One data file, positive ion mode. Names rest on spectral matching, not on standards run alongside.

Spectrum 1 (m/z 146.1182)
61.084 5
72.081 58 C4H10N+
84.045 42 C4H6NO+
84.081 100 C5H10N+
87.044 38 C4H7O2+
100.112 10 C6H14N+
112.113 20
146.118 22 C7H16NO2+ precursor
What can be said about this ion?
Ion formula C7H16NO2+; adduct and structure open. Retention 19 s.

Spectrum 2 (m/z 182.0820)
91.054 100 C7H7+ benzyl/tropylium
92.058 8
95.049 40 C6H7O+
97.969 4
105.045 13
107.049 19 C7H7O+ hydroxybenzyl
118.065 7 C8H8N+
119.050 50 C8H7O+
120.052 6
123.045 46 C7H7O2+
124.047 5
136.076 60 C8H10NO+ tyrosine immonium
137.079 6
147.045 7 C9H7O2+
What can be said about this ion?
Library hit: Tyrosine; C9H11NO3; [M+H]+; NC(Cc1ccc(O)cc1)C(=O)O. Class: Organic acids and derivatives > Carboxylic acids and derivatives. Retention 37 s.

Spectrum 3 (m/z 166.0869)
91.055 7 C7H7+ benzyl/tropylium
93.070 8 C7H9+
95.049 6 C6H7O+
103.054 73 C8H7+
104.058 6
105.044 10
120.081 100 C8H10N+ phenylalanine immonium
121.084 9
Best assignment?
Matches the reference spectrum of Phenylalanine. Formula C9H11NO2, ion [M+H]+, structure NC(Cc1ccccc1)C(=O)O. Class: Organic acids and derivatives > Carboxylic acids and derivatives. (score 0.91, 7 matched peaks). Retention 70 s.

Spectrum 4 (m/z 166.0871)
79.055 4 C6H7+
84.960 12
91.053 6
93.070 8 C7H9+
103.054 76 C8H7+
104.059 8
105.045 11
120.081 100 C8H10N+ phenylalanine immonium
121.084 8
What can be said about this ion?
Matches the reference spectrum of Phenylalanine. Formula C9H11NO2, ion [M+H]+, structure NC(Cc1ccccc1)C(=O)O. Belongs to Carboxylic acids and derivatives. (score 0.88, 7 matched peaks). Retention 102 s.

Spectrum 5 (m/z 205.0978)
91.055 8 C7H7+
115.055 18 C9H7+
117.058 14 C8H7N+•
118.065 100 C8H8N+
119.068 8
130.066 17 C9H8N+ indolylmethyl (quinolinium)
132.081 27 C9H10N+
142.065 21 C10H8N+
143.073 45 C10H9N+•
144.081 43 C10H10N+
145.084 5
146.060 97 C9H8NO+
147.062 8
155.062 6
159.093 13 C10H11N2+ tryptophan immonium
170.060 14 C11H8NO+
188.071 14 C11H10NO2+
Identity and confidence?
[M+H]+ of Tryptophan (C11H12N2O2); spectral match. NC(Cc1c[nH]c2ccccc12)C(=O)O A positional isomer or stereoisomer could give the same spectrum. (Indoles and derivatives). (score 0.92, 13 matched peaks). Retention 186 s.

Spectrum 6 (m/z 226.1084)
70.065 4 C4H8N+
84.081 9 C5H10N+
86.096 4 C5H12N+
110.071 10
120.082 4 C8H10N+
126.055 100 C6H8NO2+
127.040 27 C6H7O3+
127.059 6
136.076 4 C8H10NO+
156.077 6
208.097 9 C11H14NO3+
226.108 45 C11H16NO4+ precursor
Annotation?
Tentative composition C11H16NO4+. Retention 198 s.

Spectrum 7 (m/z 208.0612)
116.050 12 C8H6N+
134.060 18 C8H8NO+
144.045 24 C9H6NO+
148.040 7 C8H6NO2+
162.056 100 C9H8NO2+
163.059 9
Which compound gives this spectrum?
Likely formula C10H9NO4 ([M+H]+, ion C10H10NO4+). Class: Indoles and derivatives. Retention 216 s.
Structure candidates for C10H9NO4 [M+H]+, most likely first: 2-(7-hydroxy-2-oxo-1,3-dihydroindol-3-yl)acetic acid, O=C(O)CC1C(=O)Nc2c(O)cccc21: 0.14; 2-(6-hydroxy-2-oxo-1,3-dihydroindol-3-yl)acetic acid, O=C(O)CC1C(=O)Nc2cc(O)ccc21: 0.05; 2-(5-hydroxy-2-oxo-1,3-dihydroindol-3-yl)acetic acid, O=C(O)CC1C(=O)Nc2ccc(O)cc21 (in silico): 0.03; other: 0.78

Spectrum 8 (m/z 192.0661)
118.066 6 C8H8N+
128.049 48 C9H6N+
132.044 17 C8H6NO+
146.061 100 C9H8NO+
147.063 11
Which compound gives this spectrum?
Neutral formula C10H9NO3 ([M+H]+); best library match (2-oxo-2,3-dihydro-1H-indol-3-yl)acetic acid, SMILES O=C(O)CC1C(=O)Nc2ccccc21. Ambiguous: 2-oxo-1,2,3,4-tetrahydroquinoline-4-carboxylic acid (O=C1CC(C(=O)O)c2ccccc2N1) fits too. Belongs to Indoles and derivatives. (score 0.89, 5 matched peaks). Retention 232 s.

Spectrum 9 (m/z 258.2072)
81.070 5 C6H9+
85.011 18
86.097 10 C5H12N+
95.085 7 C7H11+
102.037 18
158.118 6 C8H16NO2+
172.081 8
222.186 34 C14H24NO+
240.197 100 C14H26NO2+
241.198 9
258.207 34 C14H28NO3+ precursor
Best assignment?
Likely formula C14H27NO3 ([M+H]+, ion C14H28NO3+). Retention 238 s.

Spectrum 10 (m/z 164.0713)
91.054 21 C7H7+
94.065 31 C6H8N+
95.049 4 C6H7O+
104.050 20 C7H6N+
105.046 7
116.050 4 C8H6N+
117.057 10 C8H7N+•
118.066 33 C8H8N+
119.050 12 C8H7O+
119.067 6
122.060 88 C7H8NO+
123.064 8
128.049 4 C9H6N+
136.075 11 C8H10NO+
146.061 25 C9H8NO+
147.064 4
164.071 100 C9H10NO2+ precursor
What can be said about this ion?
Likely formula C9H9NO2 ([M+H]+, ion C9H10NO2+). Retention 239 s.
Structure candidates for C9H9NO2 [M+H]+, most likely first: O=C1CCc2cccc(O)c2N1: 0.25; 5-hydroxy-3,4-dihydro-2(1h)-quinolinone, O=C1CCc2c(O)cccc2N1: 0.11; O=C1CCc2cc(O)ccc2N1: 0.06; other: 0.58

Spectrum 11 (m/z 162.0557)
89.039 16 C7H5+
91.053 6
94.065 5
104.049 4 C7H6N+
116.049 49 C8H6N+
117.056 4
118.066 6 C8H8N+
120.044 5 C7H6NO+
122.061 11
134.061 6 C8H8NO+
144.044 16 C9H6NO+
146.061 5
162.056 100 C9H8NO2+ precursor
Annotation?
Ion formula C9H8NO2+; adduct and structure open. Class: Quinolines and derivatives. Retention 246 s.

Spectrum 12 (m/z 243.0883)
103.054 6 C8H7+
118.063 4
130.065 8 C9H8N+
145.077 22 C9H9N2+
157.068 5
170.072 26 C10H8N3+
172.087 100 C10H10N3+
173.089 11
190.098 5
198.067 86 C11H8N3O+
199.068 10
200.083 17 C11H10N3O+
216.077 72 C11H10N3O2+
217.080 11
243.088 71 C12H11N4O2+ precursor
Annotation?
C12H10N4O2, seen as [M+H]+. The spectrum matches lumichrome, Cc1cc2nc3nc(O)nc(O)c3nc2cc1C (MSI level 2). Class: Organoheterocyclic compounds / Pteridines and derivatives. Retention 266 s.

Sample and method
Organism or sample type: Rattus norvegicus
MS platform: impact
Material: cecal content
Method: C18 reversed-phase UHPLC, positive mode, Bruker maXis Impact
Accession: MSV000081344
